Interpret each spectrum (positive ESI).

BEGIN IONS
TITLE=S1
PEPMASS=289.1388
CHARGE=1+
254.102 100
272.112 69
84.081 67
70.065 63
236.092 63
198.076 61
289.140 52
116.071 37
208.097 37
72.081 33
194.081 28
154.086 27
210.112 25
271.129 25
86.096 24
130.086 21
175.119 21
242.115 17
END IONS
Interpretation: Likely formula C12H20N2O6 ([M+H]+, ion C12H21N2O6+). tR 23 s.
Peak formulas, by exact mass: 70.065 C4H8N+ | 72.081 C4H10N+ | 84.081 C5H10N+ | 86.096 C5H12N+ | 116.071 C5H10NO2+ | 130.086 C6H12NO2+ | 154.086 C8H12NO2+ | 194.081 C10H12NO3+ (C2H9NO3 lost) | 198.076 C9H12NO4+ (C3H9NO2 lost) | 208.097 C11H14NO3+ (CH7NO3 lost) | 210.112 C11H16NO3+ (CH5NO3 lost) | 236.092 C12H14NO4+ (2 H2O + NH3 lost) | 254.102 C12H16NO5+ (H2O + NH3 lost) | 271.129 C12H19N2O5+ (H2O lost) | 272.112 C12H18NO6+ (NH3 lost) | 289.140 C12H21N2O6+ precursor

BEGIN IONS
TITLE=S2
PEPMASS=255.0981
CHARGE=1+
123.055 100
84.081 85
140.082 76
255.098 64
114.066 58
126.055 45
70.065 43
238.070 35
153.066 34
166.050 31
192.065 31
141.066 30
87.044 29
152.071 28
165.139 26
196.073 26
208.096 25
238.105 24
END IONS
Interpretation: Ion formula C11H15N2O5+; adduct and structure open. Likely class: Carboxylic acids and derivatives. tR 24 s.
Peak formulas, by exact mass: 70.065 C4H8N+ | 84.081 C5H10N+ | 87.044 C4H7O2+ | 123.055 C6H7N2O+ | 126.055 C6H8NO2+ | 141.066 C6H9N2O2+ | 152.071 C8H10NO2+ | 153.066 C7H9N2O2+ | 166.050 C8H8NO3+ (C3H7NO2 lost) | 192.065 C10H10NO3+ (CH5NO2 lost) | 238.070 C11H12NO5+ (NH3 lost) | 255.098 C11H15N2O5+ precursor

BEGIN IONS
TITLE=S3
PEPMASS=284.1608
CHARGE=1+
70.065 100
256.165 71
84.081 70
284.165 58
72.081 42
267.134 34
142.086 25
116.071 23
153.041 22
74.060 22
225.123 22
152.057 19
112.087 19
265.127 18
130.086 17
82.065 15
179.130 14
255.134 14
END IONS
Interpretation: Not annotated. tR 28 s.

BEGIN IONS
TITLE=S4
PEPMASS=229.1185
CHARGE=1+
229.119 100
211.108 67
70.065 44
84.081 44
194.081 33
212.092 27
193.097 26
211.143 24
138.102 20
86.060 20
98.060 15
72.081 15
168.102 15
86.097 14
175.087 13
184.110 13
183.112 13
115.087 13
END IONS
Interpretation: Ion formula C10H17N2O4+; adduct and structure open. tR 28 s.
Peak formulas, by exact mass: 70.065 C4H8N+ | 72.081 C4H10N+ | 84.081 C5H10N+ | 86.060 C4H8NO+ | 86.097 C5H12N+ | 98.060 C5H8NO+ | 115.087 C5H11N2O+ | 168.102 C9H14NO2+ (CH3NO2 lost) | 175.087 C10H11N2O+ (3 H2O lost) | 183.112 C9H15N2O2+ (CH2O2 lost) | 193.097 C10H13N2O2+ (2 H2O lost) | 194.081 C10H12NO3+ (H2O + NH3 lost) | 211.108 C10H15N2O3+ (H2O lost) | 212.092 C10H14NO4+ (NH3 lost) | 229.119 C10H17N2O4+ precursor

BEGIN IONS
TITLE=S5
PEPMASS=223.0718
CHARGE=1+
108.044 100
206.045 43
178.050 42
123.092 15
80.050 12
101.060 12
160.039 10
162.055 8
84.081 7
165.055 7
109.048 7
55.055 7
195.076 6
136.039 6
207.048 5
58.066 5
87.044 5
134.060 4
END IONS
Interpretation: Best ion formula, uncertain: C10H11N2O4+. tR 28 s.
Peak formulas, by exact mass: 55.055 C4H7+ | 80.050 C5H6N+ | 87.044 C4H7O2+ | 108.044 C6H6NO+ | 123.092 C7H11N2+ (C3O4 lost) | 134.060 C8H8NO+ (C2H3NO3 lost) | 136.039 C7H6NO2+ (C3H5NO2 lost) | 160.039 C9H6NO2+ (CH5NO2 lost) | 162.055 C9H8NO2+ (CH3NO2 lost) | 165.055 C9H9O3+ (CH2N2O lost) | 178.050 C9H8NO3+ (CH3NO lost) | 195.076 C9H11N2O3+ (CO lost) | 206.045 C10H8NO4+ (NH3 lost)

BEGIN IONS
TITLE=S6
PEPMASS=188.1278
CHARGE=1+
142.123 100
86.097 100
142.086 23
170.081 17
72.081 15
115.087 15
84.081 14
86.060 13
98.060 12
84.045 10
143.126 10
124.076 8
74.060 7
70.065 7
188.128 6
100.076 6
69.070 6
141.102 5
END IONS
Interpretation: Likely formula C9H17NO3 ([M+H]+, ion C9H18NO3+). Likely class: Carboxylic acids and derivatives. tR 28 s.
Possible structures for C9H17NO3 [M+H]+ (probability): 4-methyl-2-(propanoylamino)pentanoic acid, CCC(=O)NC(CC(C)C)C(=O)O, p=0.05 | 4-methyl-2-(2-oxopropylamino)pentanoic acid, CC(=O)CNC(CC(C)C)C(=O)O, p=0.05 | 3-methyl-2-(propanoylamino)pentanoic acid, CCC(=O)NC(C(=O)O)C(C)CC (in silico), p=0.04 | none of these, p=0.86
Peak formulas, by exact mass: 69.070 C5H9+ | 70.065 C4H8N+ | 72.081 C4H10N+ | 74.060 C3H8NO+ | 84.045 C4H6NO+ | 84.081 C5H10N+ | 86.060 C4H8NO+ | 86.097 C5H12N+ | 98.060 C5H8NO+ (C4H10O2 lost) | 100.076 C5H10NO+ (C4H8O2 lost) | 124.076 C7H10NO+ (C2H8O2 lost) | 142.086 C7H12NO2+ (C2H6O lost) | 142.123 C8H16NO+ (CH2O2 lost) | 188.128 C9H18NO3+ precursor

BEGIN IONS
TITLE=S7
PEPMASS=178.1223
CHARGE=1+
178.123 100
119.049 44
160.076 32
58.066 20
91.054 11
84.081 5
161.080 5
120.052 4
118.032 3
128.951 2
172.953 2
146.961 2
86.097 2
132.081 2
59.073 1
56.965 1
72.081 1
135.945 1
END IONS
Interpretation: Ion formula C11H16NO+; adduct and structure open. tR 30 s.
Possible structures for C11H16NO [M]+ (probability): (2-formylphenyl)methyl-trimethylazanium, C[N+](C)(C)Cc1ccccc1C=O, p=0.28 | (3-formylphenyl)methyl-trimethylazanium, C[N+](C)(C)Cc1cccc(C=O)c1, p=0.22 | trimethyl(phenacyl)azanium, C[N+](C)(C)CC(=O)c1ccccc1, p=0.10 | none of these, p=0.40
Peak formulas, by exact mass: 58.066 C3H8N+ | 84.081 C5H10N+ (C6H6O lost) | 91.054 C7H7+ (C4H9NO lost) | 119.049 C8H7O+ (C3H9N lost) | 178.123 C11H16NO+ precursor

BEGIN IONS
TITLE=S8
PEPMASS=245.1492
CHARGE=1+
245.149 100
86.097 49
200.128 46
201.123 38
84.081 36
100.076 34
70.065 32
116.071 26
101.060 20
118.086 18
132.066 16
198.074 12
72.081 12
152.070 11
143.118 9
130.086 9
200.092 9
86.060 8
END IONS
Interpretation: Likely formula C11H20N2O4 ([M+H]+, ion C11H21N2O4+). Likely class: Carboxylic acids and derivatives. tR 31 s.
Peak formulas, by exact mass: 70.065 C4H8N+ | 72.081 C4H10N+ | 84.081 C5H10N+ | 86.060 C4H8NO+ | 86.097 C5H12N+ | 100.076 C5H10NO+ | 101.060 C5H9O2+ | 116.071 C5H10NO2+ | 118.086 C5H12NO2+ | 130.086 C6H12NO2+ | 132.066 C5H10NO3+ | 143.118 C7H15N2O+ | 152.070 C8H10NO2+ (C3H11NO2 lost) | 200.092 C9H14NO4+ (C2H7N lost) | 200.128 C10H18NO3+ (CH3NO lost) | 201.123 C9H17N2O3+ (C2H4O lost) | 245.149 C11H21N2O4+ precursor

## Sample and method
Organism: Mus musculus
Acquired on: Q Exactive
Study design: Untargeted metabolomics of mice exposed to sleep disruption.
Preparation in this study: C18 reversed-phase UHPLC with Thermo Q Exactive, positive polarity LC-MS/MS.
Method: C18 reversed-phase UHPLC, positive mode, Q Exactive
Strain: C57BL/6N
Treatment: sleep disruption (group not specified)
Project: ONR MouseStudy
Repository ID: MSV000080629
